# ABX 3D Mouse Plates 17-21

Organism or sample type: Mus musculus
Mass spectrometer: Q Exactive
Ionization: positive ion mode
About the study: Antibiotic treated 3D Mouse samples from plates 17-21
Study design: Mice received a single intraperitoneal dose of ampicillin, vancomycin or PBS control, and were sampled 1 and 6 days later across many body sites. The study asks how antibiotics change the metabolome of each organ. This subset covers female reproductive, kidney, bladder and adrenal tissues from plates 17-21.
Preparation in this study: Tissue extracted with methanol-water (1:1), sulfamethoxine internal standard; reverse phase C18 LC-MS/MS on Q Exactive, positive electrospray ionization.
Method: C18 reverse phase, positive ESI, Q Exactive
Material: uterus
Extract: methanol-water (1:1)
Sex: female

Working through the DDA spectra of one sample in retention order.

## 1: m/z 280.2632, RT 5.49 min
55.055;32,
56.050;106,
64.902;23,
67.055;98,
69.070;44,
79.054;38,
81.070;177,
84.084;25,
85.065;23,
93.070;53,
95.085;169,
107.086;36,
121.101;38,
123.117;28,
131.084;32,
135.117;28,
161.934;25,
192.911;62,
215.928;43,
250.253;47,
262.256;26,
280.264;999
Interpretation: The ion is C18H34NO+.

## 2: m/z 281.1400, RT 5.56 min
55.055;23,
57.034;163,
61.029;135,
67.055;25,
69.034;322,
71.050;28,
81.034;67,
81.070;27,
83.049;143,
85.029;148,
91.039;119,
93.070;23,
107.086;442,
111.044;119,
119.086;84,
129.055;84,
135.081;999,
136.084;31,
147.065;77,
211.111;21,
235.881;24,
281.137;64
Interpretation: The ion is C15H21O5+.
Possible structures for C15H22O6 [M+H-H2O]+ (probability): 0.18 Cc1ccc(C2OC(CO)C(O)C(C(O)CO)O2)cc1C | 0.08 Cc1ccc(C2OCC(O)C(C(O)C(O)CO)O2)cc1C | 0.74 not listed

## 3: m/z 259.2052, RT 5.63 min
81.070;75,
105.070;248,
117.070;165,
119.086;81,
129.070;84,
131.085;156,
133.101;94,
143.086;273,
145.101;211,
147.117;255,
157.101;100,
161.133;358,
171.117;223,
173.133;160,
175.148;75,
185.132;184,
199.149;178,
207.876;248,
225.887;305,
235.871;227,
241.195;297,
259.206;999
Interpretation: The ion is C18H27O+.

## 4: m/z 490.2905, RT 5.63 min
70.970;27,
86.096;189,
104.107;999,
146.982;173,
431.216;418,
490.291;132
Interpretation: [M+Na]+ of LPC 14:0, C22H46NO7P.

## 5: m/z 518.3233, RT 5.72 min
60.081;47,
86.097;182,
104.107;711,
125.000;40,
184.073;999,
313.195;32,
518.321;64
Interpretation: Fragments: 184.073 C5H15NO4P+, 104.107 C5H14NO+, 86.097 C5H12N+. LPC 18:3, C26H48NO7P, [M+H]+; lysophosphatidylcholine by its class-specific fragments.

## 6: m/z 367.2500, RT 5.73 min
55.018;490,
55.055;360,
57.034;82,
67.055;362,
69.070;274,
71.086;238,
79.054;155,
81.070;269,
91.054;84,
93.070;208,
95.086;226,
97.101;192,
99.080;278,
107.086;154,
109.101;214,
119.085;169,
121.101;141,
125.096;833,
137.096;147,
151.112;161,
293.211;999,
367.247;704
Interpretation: The ion is C21H35O5+.

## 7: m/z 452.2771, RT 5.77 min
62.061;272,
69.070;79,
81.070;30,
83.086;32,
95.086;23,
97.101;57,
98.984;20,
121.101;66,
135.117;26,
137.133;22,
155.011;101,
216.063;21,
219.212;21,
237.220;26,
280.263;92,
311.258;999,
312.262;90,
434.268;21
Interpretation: Assigned ions: 311.258 C19H35O3+, 280.263 C18H34NO+, 155.011 C3H8O5P+, 62.061 C2H8NO+. lysophosphatidylethanolamine; LPE 16:1; C21H42NO7P; [M+H]+.

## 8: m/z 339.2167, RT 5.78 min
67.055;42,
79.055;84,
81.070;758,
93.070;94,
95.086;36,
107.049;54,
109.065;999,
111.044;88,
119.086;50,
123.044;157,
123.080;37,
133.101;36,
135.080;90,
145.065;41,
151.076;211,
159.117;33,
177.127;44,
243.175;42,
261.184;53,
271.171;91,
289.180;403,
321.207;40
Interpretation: Peaks explained: 109.065 C7H9O+, 81.070 C6H9+. The ion is C19H31O5+.

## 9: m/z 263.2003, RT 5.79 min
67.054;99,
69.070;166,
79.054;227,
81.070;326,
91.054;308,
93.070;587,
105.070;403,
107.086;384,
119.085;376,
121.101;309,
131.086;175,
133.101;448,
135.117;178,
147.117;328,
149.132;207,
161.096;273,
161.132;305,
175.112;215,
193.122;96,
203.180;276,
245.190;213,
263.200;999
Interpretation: Assigned ions: 133.101 C10H13+, 93.070 C7H9+. The ion is C17H27O2+.

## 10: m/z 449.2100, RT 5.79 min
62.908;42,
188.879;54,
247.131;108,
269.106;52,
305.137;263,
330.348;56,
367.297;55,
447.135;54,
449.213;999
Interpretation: Unknown.

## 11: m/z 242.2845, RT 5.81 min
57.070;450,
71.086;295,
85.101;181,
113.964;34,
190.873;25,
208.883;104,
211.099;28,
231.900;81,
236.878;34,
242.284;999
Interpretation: The ion is C16H36N+.

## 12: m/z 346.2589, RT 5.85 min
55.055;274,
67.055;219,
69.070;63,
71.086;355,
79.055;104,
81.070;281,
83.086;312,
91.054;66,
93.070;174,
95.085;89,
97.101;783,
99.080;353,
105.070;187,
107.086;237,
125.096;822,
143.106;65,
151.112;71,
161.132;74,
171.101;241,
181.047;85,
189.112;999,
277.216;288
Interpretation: Peaks explained: 189.112 C9H17O4+, 125.096 C8H13O+, 99.080 C6H11O+, 97.101 C7H13+, 83.086 C6H11+, 71.086 C5H11+. The ion is C18H36NO5+.

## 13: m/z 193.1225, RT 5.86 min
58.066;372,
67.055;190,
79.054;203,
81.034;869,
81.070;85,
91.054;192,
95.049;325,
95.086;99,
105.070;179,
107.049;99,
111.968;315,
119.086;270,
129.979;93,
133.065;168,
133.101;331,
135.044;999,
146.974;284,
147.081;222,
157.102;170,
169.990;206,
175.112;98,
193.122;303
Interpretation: Fragment formulas: 135.044 C8H7O2+, 133.101 C10H13+, 81.034 C5H5O+. The ion is C12H17O2+.
Possible structures for C12H18O3 [M+H-H2O]+ (probability): 0.46 2-furan-octanoic acid, O=C(O)CCCCCCCc1ccco1 | 0.05 Jasmonic acid, CCC=CCC1C(=O)CCC1CC(=O)O | 0.49 not listed

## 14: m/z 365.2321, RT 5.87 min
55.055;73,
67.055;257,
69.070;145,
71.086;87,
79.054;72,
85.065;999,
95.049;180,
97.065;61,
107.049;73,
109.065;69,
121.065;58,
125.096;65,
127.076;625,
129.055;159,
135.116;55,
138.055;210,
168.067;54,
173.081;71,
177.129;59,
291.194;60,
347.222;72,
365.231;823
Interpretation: Assigned ions: 127.076 C7H11O2+, 85.065 C5H9O+. Tentative composition C21H33O5+.

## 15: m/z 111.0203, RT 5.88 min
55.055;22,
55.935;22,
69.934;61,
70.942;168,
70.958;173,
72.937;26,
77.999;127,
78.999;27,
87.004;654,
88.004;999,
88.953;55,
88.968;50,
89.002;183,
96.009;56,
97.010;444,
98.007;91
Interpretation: Not annotated.

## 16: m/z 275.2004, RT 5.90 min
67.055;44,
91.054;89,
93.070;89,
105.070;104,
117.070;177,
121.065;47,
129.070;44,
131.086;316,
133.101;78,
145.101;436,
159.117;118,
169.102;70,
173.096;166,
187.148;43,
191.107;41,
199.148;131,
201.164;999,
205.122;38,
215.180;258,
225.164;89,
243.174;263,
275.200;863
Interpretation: The ion is C18H27O2+.

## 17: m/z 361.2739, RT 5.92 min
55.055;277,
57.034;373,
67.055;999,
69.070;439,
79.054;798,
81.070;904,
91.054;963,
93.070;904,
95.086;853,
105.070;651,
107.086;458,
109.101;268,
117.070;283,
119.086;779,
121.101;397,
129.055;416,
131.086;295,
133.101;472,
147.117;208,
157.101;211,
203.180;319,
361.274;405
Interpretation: The ion is C23H37O3+.

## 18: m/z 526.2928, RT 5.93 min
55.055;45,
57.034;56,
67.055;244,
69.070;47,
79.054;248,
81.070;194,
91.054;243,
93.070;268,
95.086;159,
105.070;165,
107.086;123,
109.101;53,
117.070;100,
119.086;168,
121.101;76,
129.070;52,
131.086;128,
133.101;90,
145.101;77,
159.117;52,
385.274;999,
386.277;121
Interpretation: LPE 22:6, C27H44NO7P, [M+H]+; lysophosphatidylethanolamine by its class-specific fragments.

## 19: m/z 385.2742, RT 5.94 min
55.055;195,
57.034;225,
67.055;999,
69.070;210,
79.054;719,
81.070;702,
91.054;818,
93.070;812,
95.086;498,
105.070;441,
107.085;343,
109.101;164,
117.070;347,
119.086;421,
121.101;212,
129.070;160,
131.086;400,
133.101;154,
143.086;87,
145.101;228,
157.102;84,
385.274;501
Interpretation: The ion is C25H37O3+.

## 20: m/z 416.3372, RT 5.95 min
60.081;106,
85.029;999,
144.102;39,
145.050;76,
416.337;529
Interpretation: Lipid: CAR 16:0;O (C23H45NO5, [M+H]+).
